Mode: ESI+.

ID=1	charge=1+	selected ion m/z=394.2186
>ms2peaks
57.0701 (0.01) C4H9+; 81.0697 (0.01) C6H9+; 95.0855 (0.01) C7H11+; 109.1011 (0.01) C8H13+; 195.0989 (0.16) C9H16NaO3+ loss of C10H17NO3
315.1923 (0.03) C18H28NaO3+ loss of CH5NO3; 333.2028 (0.03) C18H30NaO4+ loss of CH3NO2; 350.2293 (0.01) C18H33NNaO4+ loss of CO2; 376.2087 (0.05) C19H31NNaO5+ loss of H2O; 394.2190 (1.00) C19H33NNaO6+ precursor
END
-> Likely formula C19H33NO6 ([M+Na]+, ion C19H33NNaO6+). (p = 0.90). RT 4.9 min.

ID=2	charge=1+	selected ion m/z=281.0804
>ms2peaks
59.9904 (0.05) CH2NS+; 69.0334 (0.07) C4H5O+; 72.0807 (0.04) C4H10N+; 81.0697 (0.05) C6H9+; 88.0214 (0.31) C3H6NS+ loss of C7H15NOS2
95.0853 (0.04) C7H11+ loss of C3H10N2OS3; 107.0853 (0.08) C8H11+ loss of C2H10N2OS3; 116.0526 (1.00) C5H10NS+ loss of C5H11NOS2; 135.0802 (0.19) C9H11O+ loss of CH10N2S3; 148.0246 (0.27) C5H10NS2+ loss of C5H11NOS
END
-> Likely formula C10H20N2OS3 ([M+H]+, ion C10H21N2OS3+). (p = 0.98). RT 5.8 min.
Possible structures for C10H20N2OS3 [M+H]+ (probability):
S-(diethylcarbamothioylsulfanyl) N,N-diethylcarbamothioate, CCN(CC)C(=O)SSC(=S)N(CC)CC 0.47
something else 0.53

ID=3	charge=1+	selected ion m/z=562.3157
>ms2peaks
67.0543 (0.16) C5H7+; 95.0852 (0.19) C7H11+; 107.0490 (0.79) C7H7O+; 107.0852 (0.16) C8H11+; 147.1164 (0.41) C11H15+
173.1317 (0.21) C13H17+; 191.1431 (0.17) C13H19O+; 364.2849 (0.31) C22H38NO3+ loss of C12H6O3; 382.2938 (0.35); 562.3130 (1.00) C34H44NO6+ precursor
END
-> The ion is C34H44NO6+. Another ion of the same compound would help confirm this. (p = 0.94). RT 6.3 min.

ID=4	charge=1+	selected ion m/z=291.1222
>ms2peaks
109.0646 (0.05) C7H9O+ loss of C9H10O4; 137.0595 (0.08) C8H9O2+ loss of C8H10O3; 201.0907 (0.07) C13H13O2+ loss of C3H6O3; 213.0906 (0.05) C14H13O2+ loss of C2H6O3; 229.0854 (0.25) C14H13O3+ loss of C2H6O2
231.1010 (0.04) C14H15O3+ loss of C2H4O2; 239.0696 (0.07) C15H11O3+ loss of CH8O2; 257.0802 (1.00) C15H13O4+ loss of CH6O; 258.0836 (0.08); 275.0908 (0.32) C15H15O5+ loss of CH4
END
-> The ion is C16H19O5+. (p = 0.97). RT 7.0 min.

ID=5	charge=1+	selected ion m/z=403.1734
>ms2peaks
141.0544 (1.00) C7H9O3+; 153.0543 (0.40) C8H9O3+; 179.0699 (0.16) C10H11O3+; 203.1062 (0.11) C13H15O2+; 209.0804 (0.34) C11H13O4+ loss of C11H14O3
221.1168 (0.30) C13H17O3+ loss of C9H10O4; 233.1164 (0.30) C14H17O3+ loss of C8H10O4; 245.1166 (0.17) C15H17O3+ loss of C7H10O4; 331.1169 (0.20) C18H19O6+ loss of C4H8O; 385.1602 (0.15)
END
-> Likely formula C22H26O7 ([M+H]+, ion C22H27O7+). (p = 0.78). RT 5.5 min.

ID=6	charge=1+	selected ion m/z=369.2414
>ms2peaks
81.0697 (0.63) C6H9+; 93.0697 (0.50) C7H9+; 95.0853 (0.81) C7H11+; 107.0853 (0.70) C8H11+; 109.1009 (0.66) C8H13+
121.1009 (0.68) C9H13+; 135.1165 (0.67) C10H15+; 215.1062 (0.52) C14H15O2+ loss of C10H18O; 351.2303 (0.93) C24H31O2+ loss of H2O; 369.2416 (1.00) C24H33O3+ precursor
END
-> The ion is C24H33O3+. (p = 1.00). RT 6.0 min.

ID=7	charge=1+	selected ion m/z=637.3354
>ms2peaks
81.0698 (0.50) C6H9+; 123.0438 (0.61) C7H7O2+; 141.0545 (0.37) C7H9O3+; 147.1164 (0.33) C11H15+; 167.0336 (0.35) C8H7O4+
195.0282 (0.32) C9H7O5+; 203.1059 (0.36) C13H15O2+; 221.1168 (1.00) C13H17O3+; 223.1316 (0.32) C13H19O3+; 619.3235 (0.60) C37H47O8+ loss of H2O
END
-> Level 4: C37H49O9+. RT 5.2 min.

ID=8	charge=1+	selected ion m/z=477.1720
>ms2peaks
93.0697 (0.03) C7H9+; 133.0645 (0.03) C9H9O+; 173.0958 (0.05) C12H13O+; 205.0856 (0.10) C12H13O3+; 233.1168 (0.28) C14H17O3+
243.0473 (0.04) C8H12NaO7+; 245.0627 (0.54) C8H14NaO7+; 255.0986 (0.12) C14H16NaO3+; 459.2785 (0.05); 477.1715 (1.00) C22H30NaO10+ precursor
END
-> Likely formula C22H30O10 ([M+Na]+, ion C22H30NaO10+). (p = 0.97). RT 4.9 min.

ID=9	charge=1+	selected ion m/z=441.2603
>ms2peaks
81.0697 (0.01) C6H9+; 121.1011 (0.01) C9H13+; 161.0570 (0.01) C8H10NaO2+; 191.0675 (0.24) C9H12NaO3+; 192.0751 (0.08)
305.1704 (0.01); 327.1559 (0.07) C18H24NaO4+ loss of C7H14O; 328.1633 (0.04) C18H25NaO4+•; 423.2503 (0.03) C25H36NaO4+ loss of H2O; 441.2603 (1.00) C25H38NaO5+ precursor
END
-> Likely formula C25H38O5 ([M+Na]+, ion C25H38NaO5+). (p = 0.94). RT 5.0 min.

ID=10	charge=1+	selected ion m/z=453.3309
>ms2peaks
62.0602 (0.98) C2H8NO+; 127.0863 (0.33) C6H11N2O+; 128.0703 (0.72) C6H10NO2+; 173.0918 (1.00) C7H13N2O3+; 174.0757 (0.34) C7H12NO4+
191.1023 (0.60) C7H15N2O4+; 307.2622 (0.27) C20H35O2+ loss of C5H10N2O3; 324.2887 (0.29) C20H38NO2+ loss of C5H7NO3; 436.3051 (0.18) C25H42NO5+ loss of NH3; 453.3320 (0.54) C25H45N2O5+ precursor
END
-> The ion is C25H45N2O5+. (p = 1.00). RT 6.5 min.

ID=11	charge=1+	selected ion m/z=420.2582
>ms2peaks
81.0698 (0.06) C6H9+; 83.0490 (0.10) C5H7O+; 95.0854 (0.07) C7H11+; 97.0647 (1.00) C6H9O+; 123.0802 (0.14) C8H11O+
183.1013 (0.57) C10H15O3+; 255.1585 (0.35) C14H23O4+ loss of C6H15NO4; 383.2575 (0.07); 401.2676 (0.12); 402.2717 (0.06)
END
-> Likely formula C20H34O8 ([M+NH4]+, ion C20H38NO8+). (p = 0.92). RT 5.9 min.

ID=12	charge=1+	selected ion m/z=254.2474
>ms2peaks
57.0701 (0.23) C4H9+ loss of C12H23NO; 69.0699 (0.38) C5H9+ loss of C11H23NO; 81.0697 (0.21) C6H9+ loss of C10H23NO; 83.0854 (0.50) C6H11+ loss of C10H21NO; 97.0647 (0.37) C6H9O+ loss of C10H23N
97.1010 (0.36) C7H13+ loss of C9H19NO; 135.1166 (0.24) C10H15+ loss of C6H17NO; 219.2103 (0.36) C16H27+ loss of H2O + NH3; 237.2209 (0.30) C16H29O+ loss of NH3; 254.2473 (1.00) C16H32NO+ precursor
END
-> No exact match. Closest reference: FA 22:1 amide ([M+H]+ 338.3417), shifted by -84.0939 (-C6H12). So [M+H]+ of C16H31NO. Most simply C6H12 fewer (shorter chain), position undetermined. RT 7.2 min.

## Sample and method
Sample origin: Alternaria
Mass spectrometer: Q Exactive
Preparation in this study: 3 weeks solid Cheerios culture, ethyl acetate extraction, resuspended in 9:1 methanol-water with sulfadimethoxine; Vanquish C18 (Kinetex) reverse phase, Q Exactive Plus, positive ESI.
Time: 3 weeks
Extract: ethyl acetate
Material: fungal culture extract
Method: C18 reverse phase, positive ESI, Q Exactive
Project: Chemical and Genetic Fungal Diversity
Tags: LCMS, ALTERNARIA
